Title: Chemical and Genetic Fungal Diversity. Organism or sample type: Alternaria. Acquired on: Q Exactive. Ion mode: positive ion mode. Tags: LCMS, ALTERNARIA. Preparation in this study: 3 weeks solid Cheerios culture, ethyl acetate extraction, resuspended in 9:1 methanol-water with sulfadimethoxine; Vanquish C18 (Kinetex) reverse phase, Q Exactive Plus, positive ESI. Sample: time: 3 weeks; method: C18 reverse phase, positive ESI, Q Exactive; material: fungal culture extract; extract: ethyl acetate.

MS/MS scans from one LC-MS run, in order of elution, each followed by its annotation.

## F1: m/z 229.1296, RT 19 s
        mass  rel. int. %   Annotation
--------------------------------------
      70.065          100 C4H8N+ (loss of C5H9N3O3)
     114.066           75 C4H8N3O+ (loss of C5H9NO2)
     229.129           59 C9H17N4O3+ (precursor)
     116.070           56 C5H10NO2+ (loss of C4H7N3O)
     184.063           54
     142.086           48 C7H12NO2+ (loss of C2H5N3O)
     166.097           44 C8H12N3O+ (loss of CH5NO2)
     109.101           16
     184.108           15 C8H14N3O2+ (loss of CH3NO)
     166.047           15
     212.102           14 C9H14N3O3+ (loss of NH3)
     198.112           11
     172.952           11
      60.081           11 C3H10N+ (loss of C6H7N3O3)
Call: C9H17N4O3+; most likely C9H16N4O3 as [M+H]+. No structure assigned. Likely class: Carboxylic acids and derivatives.
Candidates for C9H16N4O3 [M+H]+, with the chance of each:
  35% CC1NC(=NCCCC(N)C(=O)O)N=C1O
  6% CC1C(=O)NC(=N)N1CCCC(N)C(=O)O
  59% none of these

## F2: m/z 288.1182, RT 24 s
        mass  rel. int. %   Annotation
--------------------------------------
     288.118          100 C11H18N3O6+ (precursor)
     113.059           37 C6H9O2+ (loss of C5H9N3O4)
     198.087           33 C8H12N3O3+ (loss of C3H6O3)
     270.108           30 C11H16N3O5+ (loss of H2O)
     116.070           23 C5H10NO2+ (loss of C6H8N2O4)
     180.076           18 C8H10N3O2+ (loss of C3H8O4)
     132.065           11 C5H10NO3+ (loss of C6H8N2O3)
     224.103            9 C10H14N3O3+ (loss of CH2O2 + H2O)
      70.065            8     C4H8N+
     271.059            8
     252.098            7 C11H14N3O4+ (loss of 2 H2O)
     112.050            7 C4H6N3O+ (loss of C7H12O5)
      87.044            6    C4H7O2+
     240.097            5 C10H14N3O4+ (loss of CH4O2)
Call: Formula C11H17N3O6 ([M+H]+), rings plus double bonds: 5. No structure assigned.

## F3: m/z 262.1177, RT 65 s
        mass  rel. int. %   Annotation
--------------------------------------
     245.092          100 C13H13N2O3+ (loss of NH3)
     203.081           75 C11H11N2O2+ (loss of C2H5NO)
     177.091           72 C11H13O2+ (loss of C2H3N3O)
     205.085           55 C12H13O3+ (loss of CH3N3)
     217.085           40
     175.086           40 C10H11N2O+ (loss of C3H5NO2)
     216.017           38
     240.017           32
     219.064           28
     258.028           20
     217.051           17
      91.054           17 C7H7+ (loss of C6H9N3O3)
     243.064           17
     124.039           16 C6H6NO2+ (loss of C7H10N2O)
Call: Ion formula probably C13H16N3O3+.

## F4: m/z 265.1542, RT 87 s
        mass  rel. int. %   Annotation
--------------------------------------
     120.080          100 C8H10N+ (loss of C6H11NO3)
     168.078           20  C9H12O3+•
     139.039           13 C7H7O3+ (loss of C7H14N2)
     203.106           11 C13H15O2+ (loss of CH6N2O)
     219.065            6
     191.070            5 C11H11O3+ (loss of C3H10N2)
     265.152            5 C14H21N2O3+ (precursor)
     121.084            5
     247.096            5
      95.085            4 C7H11+ (loss of C7H10N2O3)
      81.070            4 C6H9+ (loss of C8H12N2O3)
      83.049            4
      72.081            3
      69.070            3
Call: C14H21N2O3+; most likely C14H20N2O3 as [M+H]+. No structure assigned.
Candidates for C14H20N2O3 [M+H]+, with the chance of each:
  48% Phenylalanylvaline, CC(C)C(NC(=O)C(N)Cc1ccccc1)C(=O)O
  10% CC(C)C(NC(=O)CNCc1ccccc1)C(=O)O
  42% none of these

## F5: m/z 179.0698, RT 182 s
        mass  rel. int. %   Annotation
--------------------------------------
     161.059          100 C10H9O2+ (loss of H2O)
     179.070           41 C10H11O3+ (precursor)
     133.064           37 C9H9O+ (loss of CH2O2)
     120.044           10
     119.049            9 C8H7O+ (loss of C2H4O2)
      56.965            7
     162.064            6
     105.070            5 C8H9+ (loss of C2H2O3)
      58.065            4
      91.054            3
     119.085            3
     133.101            3
      57.070            3
     138.055            2
Call: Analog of 1-acetyl-2,4-dimethoxybenzene (COc1ccc(C(C)=O)c(OC)c1); mass difference -2.0157, -H2. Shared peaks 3, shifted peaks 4. Ion C10H11O3+, neutral C10H10O3. Suggests two fewer hydrogens (one more ring or double bond). The scaffold is a hypothesis.

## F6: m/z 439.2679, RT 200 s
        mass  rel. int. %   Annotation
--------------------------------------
     385.236          100 C24H33O4+ (loss of 3 H2O)
      95.085           43     C7H11+
     367.226           36 C24H31O3+ (loss of H8O4)
     403.247           36 C24H35O5+ (loss of 2 H2O)
     107.085           29     C8H11+
     121.101           25
     119.086           22     C9H11+
      81.070           21      C6H9+
     173.132           21    C13H17+
     325.215           19 C22H29O2+ (loss of C2H10O5)
     355.225           19 C23H31O3+ (loss of CH8O4)
     229.122           18  C15H17O2+
     211.112           18   C15H15O+
     161.095           18   C11H13O+
Call: C24H39O7+; most likely C24H38O7 as [M+H]+. No structure assigned.

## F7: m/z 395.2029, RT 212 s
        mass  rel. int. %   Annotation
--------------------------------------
     395.203          100 C19H32NaO7+ (precursor)
     337.161           22 C16H26NaO6+ (loss of C3H6O)
     351.176            4 C17H28NaO6+ (loss of C2H4O)
     377.193            3 C19H30NaO6+ (loss of H2O)
     293.135            2 C14H22NaO5+ (loss of C5H10O2)
     338.165            2
     365.193            1 C18H30NaO6+ (loss of CH2O)
      70.065            1
     319.151            1 C16H24NaO5+ (loss of C3H8O2)
     333.166            1 C17H26NaO5+ (loss of C2H6O2)
     165.055            1
     275.137            1
     252.134            1
     151.073            1
Call: C19H32NaO7+; most likely C19H32O7 as [M+Na]+. No structure assigned.

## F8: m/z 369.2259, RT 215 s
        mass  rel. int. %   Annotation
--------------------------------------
     333.205          100 C20H29O4+ (loss of 2 H2O)
     315.194           53 C20H27O3+ (loss of 3 H2O)
     351.216           49 C20H31O5+ (loss of H2O)
     297.184           45 C20H25O2+ (loss of H8O4)
     135.117           37    C10H15+
     107.085           32     C8H11+
     189.163           32 C14H21+ (loss of C6H12O6)
     369.226           29 C20H33O6+ (precursor)
     173.132           28 C13H17+ (loss of C7H16O6)
     147.116           25    C11H15+
     269.189           24 C19H25O+ (loss of CH8O5)
     133.101           23    C10H13+
     145.101           22    C11H13+
     113.096           21    C7H13O+
Call: Ion formula C20H33O6+; adduct and structure open.

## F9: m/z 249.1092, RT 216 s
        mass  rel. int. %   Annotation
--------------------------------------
     249.109          100 C12H18NaO4+ (precursor)
      93.070            9 C7H9+ (loss of C5H9NaO4)
     121.065            8 C8H9O+ (loss of C4H9NaO3)
     139.039            5 C7H7O3+ (loss of C5H11NaO)
     203.142            5
     231.137            5
     165.054            5 C9H9O3+ (loss of C3H9NaO)
     175.111            4 C12H15O+ (loss of H3NaO3)
     109.065            4 C7H9O+ (loss of C5H9NaO3)
      95.085            3 C7H11+ (loss of C5H7NaO4)
     137.059            3 C8H9O2+ (loss of C4H9NaO2)
      81.070            3 C6H9+ (loss of C6H9NaO4)
     119.085            3 C9H11+ (loss of C3H7NaO4)
     147.080            3 C10H11O+ (loss of C2H7NaO3)
Call: C12H18NaO4+; most likely C12H18O4 as [M+Na]+. No structure assigned. This ion alone may not settle the call.

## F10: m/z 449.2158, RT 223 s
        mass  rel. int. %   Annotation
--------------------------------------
     225.111          100  C12H17O4+
     113.059           12    C6H9O2+
     226.115            7
     207.101            4  C12H15O3+
     165.091            4  C10H13O2+
     139.075            4   C8H11O2+
      95.049            4     C6H7O+
     179.106            3
     167.070            3
     229.074            2
     109.065            2
      86.095            2
     147.080            2
     431.244            2
Call: Ion formula C24H33O8+; adduct and structure open.

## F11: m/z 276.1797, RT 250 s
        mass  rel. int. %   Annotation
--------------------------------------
      95.085          100 C7H11+ (loss of C6H15NO5)
      71.049           93     C4H7O+
     205.122           88 C13H17O2+ (loss of H9NO3)
     107.085           85 C8H11+ (loss of C5H15NO5)
     259.060           80
     231.065           74
     133.101           71 C10H13+ (loss of C3H13NO5)
     145.101           65 C11H13+ (loss of C2H13NO5)
     199.132           63 C11H19O3+ (loss of C2H7NO2)
     119.085           61 C9H11+ (loss of C4H15NO5)
     105.070           59 C8H9+ (loss of C5H17NO5)
     187.111           58 C13H15O+ (loss of H11NO4)
     147.116           55 C11H15+ (loss of C2H11NO5)
      81.070           55 C6H9+ (loss of C7H17NO5)
Call: C13H26NO5+; most likely C13H22O5 as [M+NH4]+. No structure assigned.

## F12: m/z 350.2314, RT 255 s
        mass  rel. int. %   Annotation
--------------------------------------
     332.221          100 C20H30NO3+ (loss of H2O)
     259.168           81 C17H23O2+ (loss of C3H9NO2)
     218.080           39
     100.039           35   C4H6NO2+
     205.122           27 C13H17O2+ (loss of C7H15NO2)
     159.117           23 C12H15+ (loss of C8H17NO4)
     350.234           21 C20H32NO4+ (precursor)
     145.101           21    C11H13+
     241.158           20 C17H21O+ (loss of C3H11NO3)
     163.111           19 C11H15O+ (loss of C9H17NO3)
     331.153           18
     277.179           17 C17H25O3+ (loss of C3H7NO)
     313.142           17
     333.074           17
Call: Ion formula C20H32NO4+; adduct and structure open.

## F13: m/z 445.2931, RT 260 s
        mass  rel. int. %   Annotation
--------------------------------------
     427.283          100 C27H39O4+ (loss of H2O)
     445.295           53 C27H41O5+ (precursor)
     409.272           43 C27H37O3+ (loss of 2 H2O)
     121.064           19     C8H9O+
     428.286           18
     408.260           17
     179.106           16  C11H15O2+
     165.091           15  C10H13O2+
     331.226           14
     229.158           14   C16H21O+
     123.080           12    C8H11O+
     137.096           12    C9H13O+
     313.215           11
     391.262           11 C27H35O2+ (loss of 3 H2O)
Call: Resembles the [M+H]+ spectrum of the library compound (C=C1CCC2(OC1)OC1CC3C4CC=C5CC(O)CC(OC6OCC(O)C(O)C6O)C5(C)C4CCC3(C)C1(O)C2C, m/z 577.3371); the precursor differs by -C5H8O4. (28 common, 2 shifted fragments) Likely C27H40O5, observed as [M+H]+. The link is tentative.

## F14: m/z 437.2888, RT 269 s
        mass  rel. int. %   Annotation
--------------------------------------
     121.101          100
     107.085           98     C8H11+
     383.258           94 C25H35O3+ (loss of 3 H2O)
      95.085           86     C7H11+
      81.070           83      C6H9+
     159.116           82    C12H15+
      93.070           78      C7H9+
     401.270           76
     133.101           71    C10H13+
     119.085           67     C9H11+
     147.116           55    C11H15+
     135.116           54    C10H15+
     161.132           53    C12H17+
     137.096           46    C9H13O+
Call: Ion formula probably C25H41O6+.

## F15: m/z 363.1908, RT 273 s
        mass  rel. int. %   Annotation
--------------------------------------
     165.054          100 C9H9O3+ (loss of C10H18N2O2)
     136.075           81   C8H10NO+
     182.081           62 C9H12NO3+ (loss of C10H15NO2)
     250.143           25 C14H20NO3+ (loss of C5H7NO2)
      86.096           25    C5H12N+
     204.138           20 C13H18NO+ (loss of C6H9NO4)
      69.070           15      C5H9+
      86.060           14    C4H8NO+
     123.044           11    C7H7O2+
     114.055           11   C5H8NO2+
     147.044           10    C9H7O2+
     119.049            7     C8H7O+
     233.117            7 C14H17O3+ (loss of C5H10N2O2)
     166.058            6
Call: C19H27N2O5+; most likely C19H26N2O5 as [M+H]+. No structure assigned. Likely class: Carboxylic acids and derivatives.
Candidates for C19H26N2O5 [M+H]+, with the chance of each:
  21% CC(=O)NC(C)C(=O)NC(Cc1ccc(OCC=C(C)C)cc1)C(=O)O (in silico)
  79% none of these

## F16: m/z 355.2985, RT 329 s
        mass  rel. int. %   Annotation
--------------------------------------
     355.298          100 C25H39O+ (precursor)
      95.085           37     C7H11+
      81.070           33      C6H9+
     109.101           31     C8H13+
     107.085           22     C8H11+
     135.116           21    C10H15+
     121.101           21
     297.257           17
     337.288           16 C25H37+ (loss of H2O)
     123.116           16     C9H15+
     137.096           16
     149.132           16    C11H17+
     159.116           15 C12H15+ (loss of C13H24O)
     133.101           15    C10H13+
Call: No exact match. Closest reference: 22R-hydroxycholesterol (LMST01010086), CC(C)CCC(O)C(C)C1CCC2C3CC=C4CC(O)CCC4(C)C3CCC12C ([M+H-H2O]+ 385.3465), shifted by -30.0470 (-C2H6). (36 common, 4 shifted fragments) Ion formula C25H39O+. The link is tentative.

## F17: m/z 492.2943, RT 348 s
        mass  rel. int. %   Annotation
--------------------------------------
     161.132          100    C12H17+
     168.101           51  C9H14NO2+
     428.279           39 C26H38NO4+ (loss of CH2O2 + H2O)
      81.070           30      C6H9+
     214.107           30 C10H16NO4+
     371.220           30 C23H31O4+ (loss of C4H11NO3)
     105.070           27      C8H9+
     119.085           26     C9H11+
     261.184           24  C17H25O2+
     353.210           23
      95.085           23     C7H11+
     189.127           23   C13H17O+
     450.261           19 C25H38O7+•
     475.265           19
Call: Ion formula C27H42NO7+; adduct and structure open.

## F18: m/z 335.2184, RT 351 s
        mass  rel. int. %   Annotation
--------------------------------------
     335.219          100 C18H32NaO4+ (precursor)
      95.085           26     C7H11+
      81.070           24      C6H9+
      67.054           19      C5H7+
     161.132           16 C12H17+ (loss of C6H15NaO4)
     121.101           14
      93.070           14      C7H9+
     107.085           14     C8H11+
     109.101           14     C8H13+
     119.085            9     C9H11+
     135.116            8    C10H15+
     317.211            8
     105.070            8      C8H9+
     133.101            8    C10H13+
Call: C18H32NaO4+; most likely C18H32O4 as [M+Na]+. No structure assigned.

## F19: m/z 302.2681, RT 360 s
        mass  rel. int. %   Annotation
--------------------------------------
      88.075          100   C4H10NO+
     106.086           60 C4H12NO2+ (loss of C13H24O)
     241.215           37 C15H29O2+ (loss of C2H7NO)
     302.268           29 C17H36NO3+ (precursor)
      57.070           18      C4H9+
      71.085           15     C5H11+
      60.044           12    C2H6NO+
      70.065           11     C4H8N+
      85.101           10     C6H13+
     261.075            7
     161.132            6
     283.282            6
     243.173            5
     242.219            4
Call: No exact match. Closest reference: Lauryl diethanolamide, CCCCCCCCCCCC(=O)N(CCO)CCO ([M+H]+ 288.2533), shifted by +14.0157 (+CH2). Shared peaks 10, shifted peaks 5. Formula C17H35NO3, [M+H]+. Likely change: one more CH2 (methylated form or homolog). The formula is firmer than the structure.

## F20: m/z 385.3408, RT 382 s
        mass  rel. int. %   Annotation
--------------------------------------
      84.080          100    C5H10N+
     385.341           22 C22H45N2O3+ (precursor)
     130.086           12  C6H12NO2+
     367.262            8
     322.309            8 C21H40NO+ (loss of CH5NO2)
     147.112            7 C6H15N2O2+
     231.137            4
      95.085            4     C7H11+
     185.132            4
     129.102            3  C6H13N2O+
     107.085            3
     321.256            3
      81.070            3      C6H9+
      85.084            3
Call: Level 3: C22H44N2O3 | [M+H]+ | Lys-C16:0 or isomer | CCCCCCCCCCCCCCCC(=O)NC(CCCCN)C(=O)O Chain isomers are possible. Belongs to Carboxylic acids and derivatives.

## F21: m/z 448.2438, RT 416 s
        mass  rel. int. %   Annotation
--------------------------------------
     448.244          100 C26H35NNaO4+ (precursor)
     214.107           62 C10H16NO4+
     430.234           30 C26H33NNaO3+ (loss of H2O)
     236.089           28 C10H15NNaO4+
     412.283           22
     253.156           21 C16H22NaO+ (loss of C10H13NO3)
     170.117           15  C9H16NO2+
     215.110           13
     430.294           11
     376.186           10 C22H27NNaO3+ (loss of C4H8O)
     161.132           10    C12H17+
     429.289            7
     411.271            6
     182.117            5 C10H16NO2+
Call: Ion formula C26H35NNaO4+; adduct and structure open. This ion alone may not settle the call.

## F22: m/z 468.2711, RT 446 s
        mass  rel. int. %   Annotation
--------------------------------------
     468.269          100 C21H43NO8P+ (precursor)
     325.176           28 C14H30O6P+ (loss of C7H13NO2)
     109.101           18     C8H13+
     207.086           14
     326.179           10
      67.054           10      C5H7+
     426.260           10 C19H41NO7P+ (loss of C2H2O)
     208.094           10
     450.261            9 C21H41NO7P+ (loss of H2O)
     427.260            8
      57.070            6      C4H9+
      95.085            5     C7H11+
      81.070            5      C6H9+
      71.085            5     C5H11+
Call: Formula only (level 4): ion C21H43NO8P+; adduct uncertain.

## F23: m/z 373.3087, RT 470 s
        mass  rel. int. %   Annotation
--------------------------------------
     355.298          100 C25H39O+ (loss of H2O)
     373.309           93 C25H41O2+ (precursor)
      95.085           87     C7H11+
     109.101           59     C8H13+
      81.070           51      C6H9+
     135.116           45    C10H15+
     121.101           45
     107.085           43     C8H11+
     149.132           30    C11H17+
     123.116           29     C9H15+
     133.101           28    C10H13+
     161.132           27    C12H17+
     201.163           27 C15H21+ (loss of C10H20O2)
     119.085           27     C9H11+
Call: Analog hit: Protopanaxatriol | CC(C)=CCCC(C)(O)C1CCC2(C)C1C(O)CC1C3(C)CCC(O)C(C)(C)C3C(O)CC12C | [M+H-2H2O]+ | delta -68.0626 | -C5H8. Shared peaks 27, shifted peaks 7. Ion formula C25H41O2+. Treat the relationship as a lead only.

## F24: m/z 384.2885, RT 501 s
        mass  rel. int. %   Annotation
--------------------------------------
     384.288          100 C25H38NO2+ (precursor)
     224.164           65 C13H22NO2+ (loss of C12H16)
     182.117           31 C10H16NO2+
     170.117           11  C9H16NO2+
      97.064            7     C6H9O+
     125.096            6    C8H13O+
     225.167            5
     168.101            5  C9H14NO2+
     124.112            4    C8H14N+
     193.122            4 C12H17O2+ (loss of C13H21N)
     196.132            4 C11H18NO2+ (loss of C14H20)
     119.085            4     C9H11+
     100.112            4    C6H14N+
     126.054            3   C6H8NO2+
Call: Level 4: C25H38NO2+.
